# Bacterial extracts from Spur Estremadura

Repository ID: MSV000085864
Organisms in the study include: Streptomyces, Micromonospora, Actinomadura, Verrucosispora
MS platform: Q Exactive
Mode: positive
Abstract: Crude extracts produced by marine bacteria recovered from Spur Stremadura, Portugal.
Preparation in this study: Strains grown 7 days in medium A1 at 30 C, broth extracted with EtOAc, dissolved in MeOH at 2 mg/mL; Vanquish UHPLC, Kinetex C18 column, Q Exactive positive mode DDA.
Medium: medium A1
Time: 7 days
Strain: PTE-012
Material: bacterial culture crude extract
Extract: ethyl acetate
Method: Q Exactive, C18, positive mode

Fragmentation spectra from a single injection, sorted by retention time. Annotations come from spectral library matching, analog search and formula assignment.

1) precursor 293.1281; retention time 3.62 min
strong (>30%): 120.0445 [C7H6NO+] 158.0599 [C10H8NO+] 293.1280 [C18H17N2O2+ (precursor)]
medium (5-30%): 130.0651 [C9H8N+] 275.1172 [C18H15N2O+]
weak (<5%): 146.0599 156.0806
-> Composition C18H17N2O2+; not identified further. Estimated probability 1.00.

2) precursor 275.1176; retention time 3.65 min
strong (>30%): 107.0494 [C7H7O+] 169.0759 [C11H9N2+] 275.1173 [C18H15N2O+ (precursor)]
medium (5-30%): 181.0758 [C12H9N2+]
-> C18H15N2O+; most likely C18H14N2O as [M+H]+. No structure assigned. Estimated probability 0.91.
Possible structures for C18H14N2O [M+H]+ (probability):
  0.08 4-[(2-hydroxyphenyl)methylamino]naphthalene-1-carbonitrile, N#Cc1ccc(NCc2ccccc2O)c2ccccc12
  0.07 Marinoquinoline D, Oc1ccc(Cc2nc3ccccc3c3cc[nH]c23)cc1
  0.85 other

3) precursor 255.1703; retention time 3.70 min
strong (>30%): 130.1227 [C7H16NO+] 237.1599 [C13H21N2O2+] 255.1708 [C13H23N2O3+ (precursor)]
medium (5-30%): 97.0654 [C6H9O+] 140.1069 [C8H14NO+] 163.0389 166.1225 [C10H16NO+] 209.1645 [C12H21N2O+] 213.9229 219.1490 [C13H19N2O+]
-> Best ion formula, uncertain: C13H23N2O3+. Estimated probability 0.81.

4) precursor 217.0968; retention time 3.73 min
strong (>30%): 100.0396 [C4H6NO2+] 118.0653 [C8H8N+] 157.0759 [C10H9N2+] 158.0599 [C10H8NO+] 175.0865 [C10H11N2O+]
medium (5-30%): 130.0651 [C9H8N+] 171.0915 [C11H11N2+] 199.0862 [C12H11N2O+] 217.0967 [C12H13N2O2+ (precursor)]
-> Composition C12H13N2O2+; not identified further. Estimated probability 1.00.

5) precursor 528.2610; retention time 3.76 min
strong (>30%): 130.0652 [C9H8N+] 284.1392 [C16H18N3O2+]
medium (5-30%): 132.0808 [C9H10N+] 153.0658 [C7H9N2O2+] 245.1283 [C14H17N2O2+]
weak (<5%): 120.0810 170.0599
-> Composition C30H34N5O4+; not identified further. Estimated probability 0.96.

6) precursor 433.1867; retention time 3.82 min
strong (>30%): 100.0397 [C4H6NO2+] 175.0866 [C10H11N2O+] 217.0971 [C12H13N2O2+]
medium (5-30%): 118.0653 [C8H8N+] 130.0652 [C9H8N+] 157.0760 [C10H9N2+] 158.0600 [C10H8NO+] 199.0867 [C12H11N2O+]
weak (<5%): 171.0917
-> Composition C24H25N4O4+; not identified further. Estimated probability 1.00.

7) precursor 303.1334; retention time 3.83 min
strong (>30%): 136.0756 [C8H10NO+] 178.0863 [C10H12NO2+] 261.1233 [C14H17N2O3+] 303.1338 [C16H19N2O4+ (precursor)]
medium (5-30%): 90.9771 107.0494 [C7H7O+] 155.0813 [C7H11N2O2+] 185.1287 275.1384 [C15H19N2O3+] 285.1415
-> C16H19N2O4+; most likely C16H18N2O4 as [M+H]+. No structure assigned. Estimated probability 0.92.
Possible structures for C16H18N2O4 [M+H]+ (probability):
  0.13 CC(=O)Oc1ccc(CC2NC(=O)C3CCCN3C2=O)cc1 (in silico)
  0.87 other

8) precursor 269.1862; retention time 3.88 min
strong (>30%): 165.0910 [C10H13O2+] 224.1280 [C12H18NO3+]
medium (5-30%): 150.0675 182.1176 [C10H16NO2+] 207.1011
weak (<5%): 86.0970 228.1427 251.1172 251.1770 269.1858 [C14H25N2O3+ (precursor)]
-> Best formula C14H24N2O3 as [M+H]+; not identified further.

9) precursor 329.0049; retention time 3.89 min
strong (>30%): 98.9846 [C2H4KO2+]
medium (5-30%): 174.9921 176.9890 [C6H6KN2S+]
weak (<5%): 167.0814 [C8H11N2O2+] 252.9972 264.8728 284.1154 312.1096
-> C10H14KN2O4S2+; most likely C10H14N2O4S2 as [M+K]+. No structure assigned. Likely class: Benzene and substituted derivatives. Estimated probability 0.99.

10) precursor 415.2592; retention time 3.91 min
strong (>30%): 121.0649 [C8H9O+] 138.0912 [C8H12NO+] 208.1329 [C12H18NO2+]
-> Composition C24H35N2O4+; not identified further. Likely class: Phenols. Estimated probability 1.00.

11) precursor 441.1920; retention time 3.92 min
strong (>30%): 130.0652 [C9H8N+] 269.1071 [C19H13N2+] 284.1393 [C16H18N3O2+] 423.1813 [C26H23N4O2+]
medium (5-30%): 132.0808 [C9H10N+] 158.0599 [C10H8NO+] 170.0602 [C11H8NO+]
weak (<5%): 90.9771 153.0661 159.0677
-> Composition C26H25N4O3+; not identified further. Likely class: Carboxylic acids and derivatives. Estimated probability 0.96.

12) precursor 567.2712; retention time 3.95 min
strong (>30%): 130.0651 [C9H8N+] 284.1390 [C16H18N3O2+]
medium (5-30%): 132.0807 [C9H10N+] 170.0598 [C11H8NO+]
weak (<5%): 153.0658 159.0914
-> Composition C32H35N6O4+; not identified further. Estimated probability 1.00.

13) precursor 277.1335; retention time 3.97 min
strong (>30%): 277.1332 [C18H17N2O+ (precursor)]
medium (5-30%): 143.0729 [C10H9N+•] 156.0808 [C11H10N+] 259.1227 [C18H15N2+]
weak (<5%): 106.0655 [C7H8N+] 130.0652 [C9H8N+] 134.0602 [C8H8NO+] 184.0759 [C12H10NO+] 249.1101 253.8808
-> Composition C18H17N2O+; not identified further. Estimated probability 1.00.

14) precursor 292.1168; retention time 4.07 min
strong (>30%): 177.0546 [C10H9O3+]
medium (5-30%): 81.0341 [C5H5O+] 95.0608 145.0284 [C9H5O2+]
weak (<5%): 89.0602 107.0704 117.0336 130.0649 196.0759 224.1180
-> Composition C15H18NO5+; not identified further. Estimated probability 0.99.

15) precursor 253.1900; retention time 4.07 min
strong (>30%): 121.0650 [C8H9O+] 138.0913 [C8H12NO+] 208.1331 [C12H18NO2+]
medium (5-30%): 86.0969 [C5H12N+] 98.9846 180.1017 [C10H14NO2+] 211.1437 [C11H19N2O2+] 212.1474 222.1123
weak (<5%): 87.1001
-> Composition C14H25N2O2+; not identified further. Likely class: Phenols. Estimated probability 1.00.

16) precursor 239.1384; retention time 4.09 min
strong (>30%): 121.0649 [C8H9O+] 163.0753 [C10H11O2+] 180.1018 [C10H14NO2+] 222.1123 [C12H16NO3+]
medium (5-30%): 135.0804 [C9H11O+] 194.1173 [C11H16NO2+]
weak (<5%): 138.0913 [C8H12NO+]
-> C12H19N2O3+; most likely C12H18N2O3 as [M+H]+. No structure assigned. Estimated probability 0.82.

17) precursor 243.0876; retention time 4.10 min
strong (>30%): 243.0873 [C12H11N4O2+ (precursor)]
medium (5-30%): 172.0867 [C10H10N3+] 216.0765 [C11H10N3O2+]
weak (<5%): 145.0758 174.1024 190.0972 198.0659 [C11H8N3O+] 200.0816 [C11H10N3O+] 218.0923
-> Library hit: lumichrome; C12H10N4O2; [M+H]+; Cc1cc2nc3nc(O)nc(O)c3nc2cc1C.

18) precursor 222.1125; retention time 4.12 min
strong (>30%): 121.0649 [C8H9O+] 180.1017 [C10H14NO2+]
medium (5-30%): 163.0752 [C10H11O2+] 222.1121 [C12H16NO3+ (precursor)]
weak (<5%): 138.0912
-> C12H16NO3+; most likely C12H15NO3 as [M+H]+. No structure assigned. Estimated probability 0.96.
Possible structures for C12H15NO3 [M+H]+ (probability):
  0.43 N,O-Diacetyltyramine, CC(=O)NCCc1ccc(OC(C)=O)cc1
  0.57 other

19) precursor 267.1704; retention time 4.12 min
strong (>30%): 121.0649 [C8H9O+] 180.1017 [C10H14NO2+] 222.1122 [C12H16NO3+]
medium (5-30%): 142.1225 [C8H16NO+] 163.0752 [C10H11O2+]
weak (<5%): 138.0913
-> Formula only (level 4): C14H22N2O3, [M+H]+.

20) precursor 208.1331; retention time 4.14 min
strong (>30%): 84.9602 121.0649 [C8H9O+] 138.0913 [C8H12NO+]
medium (5-30%): 102.9706 125.9863 143.9967 208.1329 [C12H18NO2+ (precursor)]
weak (<5%): 93.0703 162.0630 190.0580
-> Composition C12H18NO2+; not identified further. Likely class: Phenols. Estimated probability 1.00.
